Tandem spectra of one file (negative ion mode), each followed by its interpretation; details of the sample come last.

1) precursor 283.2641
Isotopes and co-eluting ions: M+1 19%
283.2643 (100, precursor), 83.0501 (1, C5H7O-), 57.0345 (1, C3H5O-), 70.0106 (1)
Interpretation: Ion formula C18H35O2-; adduct and structure open. Possibly formed in the source. Observed at 11.3 min. Energy setting: 30.

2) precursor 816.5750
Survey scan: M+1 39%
279.2328 (100, C18H31O2-), 255.2327 (35, C16H31O2-), 267.2328 (34, C17H31O2-), 742.5393 (27, C41H77NO8P- loss of C3H6O2), 280.2367 (5), 480.3119 (4), 743.5395 (4), 168.0437 (3), 281.2488 (3)
Interpretation: PC 34:2, C42H80NO8P, [M+CH3COO]-; phosphatidylcholine by its class-specific fragments. Only the total of carbons and double bonds is known. Observed at 11.3 min. Energy setting: 30.

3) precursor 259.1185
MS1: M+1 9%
259.1191 (100, precursor), 87.0085 (69, C3H3O3-), 59.0139 (42, C2H3O2-), 99.0448 (23, C5H7O2-), 73.0298 (17, C3H5O2-), 57.0345 (17, C3H5O-), 111.0818 (15, C7H11O-), 160.9789 (11)
Interpretation: Ion formula C12H19O6-; adduct and structure open. Observed at 11.3 min. Energy setting: 30.

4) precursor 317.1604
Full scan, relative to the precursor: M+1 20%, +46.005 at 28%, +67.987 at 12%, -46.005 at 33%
59.0139 (100, C2H3O2-), 99.0455 (93, C5H7O2-), 87.0087 (48, C3H3O3-), 317.1594 (47, precursor), 57.0345 (44, C3H5O-), 73.0193 (27), 157.0249 (27)
Interpretation: Ion formula C15H25O7-; adduct and structure open. Observed at 11.3 min. Energy setting: 30.

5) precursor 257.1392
257.1405 (100, precursor), 153.0924 (43, C9H13O2-), 127.0760 (41, C7H11O2-), 111.0823 (38, C7H11O-), 57.0346 (37, C3H5O-)
Interpretation: Ion formula C13H21O5-; adduct and structure open. Observed at 11.3 min. Energy setting: 30.

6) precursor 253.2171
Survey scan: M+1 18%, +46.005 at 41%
253.2173 (100, precursor), 209.1550 (67, C13H21O2- loss of C3H8), 71.0694 (9), 60.0434 (9)
Interpretation: Ion formula C16H29O2-; adduct and structure open. Possibly formed in the source. Observed at 11.4 min. Energy setting: 30.

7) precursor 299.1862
59.0138 (100, C2H3O2-), 299.1855 (91, precursor), 87.0086 (61, C3H3O3-), 97.0656 (51, C6H9O-), 224.0593 (44)
Interpretation: Ion formula C16H27O5-; adduct and structure open. Observed at 11.4 min. Energy setting: 30.

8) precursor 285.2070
285.2079 (100, precursor), 59.0139 (42, C2H3O2-), 87.0086 (25, C3H3O3-), 129.1172 (20)
Interpretation: Ion formula C16H29O4-; adduct and structure open. Observed at 11.4 min. Energy setting: 30.

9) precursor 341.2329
341.2325 (100, precursor), 87.0086 (46, C3H3O3-), 59.0139 (46, C2H3O2-), 53.0803 (37), 311.8486 (34)
Interpretation: Ion formula C19H33O5-; adduct and structure open. Observed at 11.4 min. Energy setting: 30.

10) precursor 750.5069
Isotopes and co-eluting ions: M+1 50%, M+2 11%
301.2173 (100, C20H29O2-), 269.2486 (69, C17H33O2-), 257.2275 (20, C19H29-), 466.2942 (11, C22H45NO7P-), 750.5082 (11, precursor), 140.0118 (8, C2H7NO4P-), 302.2208 (7), 196.0380 (6, C5H11NO5P-), 270.2520 (4), 203.1805 (4)
Interpretation: phosphatidylethanolamine; PE 17:0_20:5; C42H74NO8P; [M-H]-. Observed at 11.4 min. Energy setting: 30.

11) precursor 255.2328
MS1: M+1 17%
255.2324 (100, precursor), 211.1702 (1, C13H23O2- loss of C3H8), 211.1349 (1)
Interpretation: Ion formula C16H31O2-; adduct and structure open. Possibly formed in the source. Observed at 11.4 min. Energy setting: 30.

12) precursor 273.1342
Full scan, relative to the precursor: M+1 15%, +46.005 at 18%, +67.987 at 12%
59.0138 (100, C2H3O2-), 273.1357 (93, precursor), 213.0774 (69, C10H13O5- loss of C3H8O), 87.0089 (64, C3H3O3-), 73.0805 (15)
Interpretation: Ion formula C13H21O6-; adduct and structure open. Observed at 11.4 min. Energy setting: 30.

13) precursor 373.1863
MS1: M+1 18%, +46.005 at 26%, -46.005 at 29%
59.0139 (100, C2H3O2-), 87.0090 (20, C3H3O3-), 260.7841 (17), 104.0930 (16)
Interpretation: Ion formula C18H29O8-; adduct and structure open. Observed at 11.4 min. Energy setting: 30.

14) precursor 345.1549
59.0139 (100, C2H3O2-), 345.1563 (27, precursor), 113.0612 (25, C6H9O2-), 57.0345 (25, C3H5O-), 213.0137 (18), 61.9813 (18), 61.0639 (18)
Interpretation: Ion formula C16H25O8-; adduct and structure open. Observed at 11.4 min. Energy setting: 30.

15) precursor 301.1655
59.0137 (100, C2H3O2-), 301.1660 (34, precursor), 57.0346 (19, C3H5O-), 188.0953 (19), 87.0092 (18, C3H3O3-), 194.8961 (16), 73.0297 (16, C3H5O2-)
Interpretation: Ion formula C15H25O6-; adduct and structure open. Observed at 11.4 min. Energy setting: 30.

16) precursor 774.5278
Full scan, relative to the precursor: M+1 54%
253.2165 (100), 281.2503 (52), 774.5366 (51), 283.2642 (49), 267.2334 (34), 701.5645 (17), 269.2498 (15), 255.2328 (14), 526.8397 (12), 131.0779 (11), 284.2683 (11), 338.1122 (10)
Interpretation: No confident match or formula. Observed at 11.4 min. Energy setting: 30.

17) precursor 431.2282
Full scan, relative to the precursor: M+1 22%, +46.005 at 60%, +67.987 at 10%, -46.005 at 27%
59.0139 (100, C2H3O2-), 87.0089 (49, C3H3O3-), 143.0718 (23, C7H11O3-), 181.8104 (23), 80.0651 (22), 113.0612 (22, C6H9O2-), 227.7436 (20), 150.0321 (19, C8H6O3-•)
Interpretation: Ion formula C21H35O9-; adduct and structure open. Observed at 11.4 min. Energy setting: 30.

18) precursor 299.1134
59.0137 (100, C2H3O2-), 87.0086 (58, C3H3O3-), 152.1975 (38)
Interpretation: Ion formula C14H19O7-; adduct and structure open. Observed at 11.4 min. Energy setting: 30.

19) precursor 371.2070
59.0139 (100, C2H3O2-), 143.0720 (33, C7H11O3-), 319.7183 (29), 181.2059 (22)
Interpretation: Ion formula C19H31O7-; adduct and structure open. Observed at 11.4 min. Energy setting: 30.

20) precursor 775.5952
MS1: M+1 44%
301.2172 (100, C20H29O2-), 295.2642 (64, C19H35O2-), 701.5612 (58, C39H78N2O6P- loss of C3H6O2), 257.2292 (18), 168.0438 (18, C4H11NO4P-), 253.2186 (18), 254.2220 (16), 267.2325 (8, C17H31O2-), 140.0126 (8, C2H7NO4P-), 282.2483 (7), 196.0388 (7, C5H11NO5P-), 203.1794 (7)
Interpretation: [M+CH3COO]- of SM 35:1;O2, C40H81N2O6P. Observed at 11.4 min. Energy setting: 30.

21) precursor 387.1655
59.0138 (100, C2H3O2-), 113.0606 (28, C6H9O2-), 97.0660 (27, C6H9O-), 261.8265 (22), 215.8599 (20)
Interpretation: Ion formula C18H27O9-; adduct and structure open. Observed at 11.4 min. Energy setting: 30.

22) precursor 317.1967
59.0137 (100, C2H3O2-), 99.0453 (50, C5H7O2-), 317.2004 (30, precursor), 87.0087 (27, C3H3O3-), 57.0344 (27, C3H5O-), 64.0479 (18), 204.0964 (17)
Interpretation: Ion formula C16H29O6-; adduct and structure open. Observed at 11.4 min. Energy setting: 30.

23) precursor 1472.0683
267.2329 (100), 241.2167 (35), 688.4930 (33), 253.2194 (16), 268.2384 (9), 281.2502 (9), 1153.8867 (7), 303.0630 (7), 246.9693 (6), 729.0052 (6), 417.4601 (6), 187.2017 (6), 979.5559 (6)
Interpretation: No confident match or formula. Observed at 11.4 min. Energy setting: 30.

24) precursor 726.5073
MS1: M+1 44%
279.2329 (100, C18H31O2-), 267.2329 (39, C17H31O2-), 265.2173 (12, C17H29O2-), 726.5080 (11, precursor), 305.2487 (7, C20H33O2-), 280.2364 (6), 277.2173 (6, C18H29O2-), 269.2484 (6, C17H33O2-), 140.0117 (5, C2H7NO4P-), 281.2486 (4, C18H33O2-), 464.2786 (4, C22H43NO7P-)
Interpretation: Fragments are those of a phosphatidylethanolamine. Mass fits PE 17:1_18:2, C40H74NO8P, as [M-H]-. Observed at 11.4 min. Energy setting: 30.

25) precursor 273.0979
213.0762 (100, C10H13O5- loss of C2H4O2), 59.0139 (83, C2H3O2-), 273.0982 (57, precursor), 87.0087 (38, C3H3O3-), 169.0881 (33), 113.0615 (22, C6H9O2-), 95.9974 (21)
Interpretation: Ion formula C12H17O7-; adduct and structure open. Observed at 11.4 min. Energy setting: 30.

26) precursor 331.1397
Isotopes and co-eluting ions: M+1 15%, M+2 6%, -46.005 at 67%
59.0138 (100, C2H3O2-), 271.1219 (14), 274.3177 (10)
Interpretation: Ion formula C15H23O8-; adduct and structure open. Observed at 11.4 min. Energy setting: 30.

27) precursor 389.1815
59.0138 (100, C2H3O2-), 99.0452 (7, C5H7O2-), 57.0346 (6, C3H5O-), 329.1646 (6)
Interpretation: Ion formula C18H29O9-; adduct and structure open. Observed at 11.4 min. Energy setting: 30.

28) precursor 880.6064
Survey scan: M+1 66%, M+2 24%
295.2641 (100, C19H35O2-), 303.2331 (44, C20H31O2-), 806.5686 (25, C46H81NO8P- loss of C3H6O2), 305.2494 (19, C20H33O2-), 293.2504 (14), 96.9603 (8), 296.2686 (8), 168.0429 (5, C4H11NO4P-), 668.5538 (5), 807.5626 (5)
Interpretation: Level 3: PC 19:1_20:4 | C47H84NO8P | [M+CH3COO]-. Observed at 11.4 min. Energy setting: 30.

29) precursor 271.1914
271.1920 (100, precursor), 59.0137 (64, C2H3O2-), 87.0090 (49, C3H3O3-), 213.1481 (45), 225.1883 (39), 183.1025 (39, C10H15O3- loss of C5H12O), 260.8940 (30)
Interpretation: Ion formula C15H27O4-; adduct and structure open. Observed at 11.4 min. Energy setting: 30.

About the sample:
MS platform: Thermo Orbitrap ID-X Tribrid
Study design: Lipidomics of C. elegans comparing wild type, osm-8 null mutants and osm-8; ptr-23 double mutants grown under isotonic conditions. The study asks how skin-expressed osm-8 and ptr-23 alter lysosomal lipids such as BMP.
Run type: pooled QC
Method: negative mode lipidomics, C18
Sample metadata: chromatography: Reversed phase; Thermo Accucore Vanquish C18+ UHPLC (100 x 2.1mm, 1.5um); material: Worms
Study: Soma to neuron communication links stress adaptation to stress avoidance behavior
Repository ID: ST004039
